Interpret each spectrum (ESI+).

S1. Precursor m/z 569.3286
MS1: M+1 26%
68.006 201
72.081 185 C4H10N+
84.045 512 C4H6NO+
86.097 323 C5H12N+
101.071 999 C4H9N2O+
183.113 366 C9H15N2O2+
211.108 242 C10H15N2O3+
339.166 885 C15H23N4O5+
424.254 188 C20H34N5O5+
452.249 479 C21H34N5O6+
-> Ion C26H45N6O8+, likely [M+H]+ of C26H44N6O8; structure open. Likely class: Polypeptides. tR 8.0 min. CE 30.
Possible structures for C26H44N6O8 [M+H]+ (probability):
  6% CCC(C)C(NC(=O)C(CCC(N)=O)NC(=O)C(NC(=O)C1CCC(=O)N1)C(C)C)C(=O)NC(C(=O)O)C(C)C (in silico)
  5% CC(C)CC(NC(=O)C(CCC(N)=O)NC(=O)C(NC(=O)C1CCC(=O)N1)C(C)C)C(=O)NC(C(=O)O)C(C)C (in silico)
  89% something else

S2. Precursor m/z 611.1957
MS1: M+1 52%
71.050 344 C4H7O+
85.029 434 C4H5O2+
129.054 141 C6H9O3+
153.018 222 C7H5O4+
171.029 108 C7H7O5+
177.054 287 C10H9O3+
195.029 131 C9H7O5+
303.086 999 C16H15O6+
413.123 74 C22H21O8+
449.142 76
-> [M+H]+, C28H34O15, C1(O)C(O)C(COC2OC(C)C(O)C(O)C2O)OC(Oc2cc(O)c3c(c2)OC(c2ccc(OC)c(O)c2)CC3=O)C1O, Hesperidin [level 2] The isomer Neohesperidin (COc1ccc(C2CC(=O)c3c(O)cc(OC4OC(CO)C(O)C(O)C4OC4OC(C)C(O)C(O)C4O)cc3O2)cc1O) fits about as well. (Phenylpropanoids and polyketides / Flavonoids). tR 7.9 min. CE 30.

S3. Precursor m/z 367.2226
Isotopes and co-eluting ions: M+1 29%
83.049 243 C5H7O+
84.081 220 C5H10N+
148.112 135 C10H14N+
164.999 128
238.044 155
240.175 150 C17H22N+
286.180 169 C18H24NO2+
303.207 111 C18H27N2O2+
304.191 662 C18H26NO3+
367.223 999 C19H31N2O5+ precursor
-> Tentative composition C19H31N2O5+. tR 8.3 min. CE 30.

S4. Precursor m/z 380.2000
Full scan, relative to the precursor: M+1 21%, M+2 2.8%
87.044 34
89.060 21
124.076 195 C7H10NO+
138.091 21
180.102 999 C10H14NO2+
181.105 34
303.171 564 C17H23N2O3+
304.174 27
380.204 38 C19H30N3O3S+ precursor
-> Formula C19H29N3O3S ([M+H]+), rings plus double bonds: 7. No structure assigned. tR 8.0 min. CE 30.

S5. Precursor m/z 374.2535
69.070 91 C5H9+
72.081 128 C4H10N+
83.049 999 C5H7O+
113.060 71 C6H9O2+
116.071 127 C5H10NO2+
116.107 203 C6H14NO+
158.118 213 C8H16NO2+
193.049 187 C10H9O4+
237.076 252
374.254 228 C19H36NO6+ precursor
-> Ion formula C19H36NO6+; adduct and structure open. tR 8.2 min. CE 30.

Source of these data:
Instrument: Thermo Scientific Q Exactive Plus
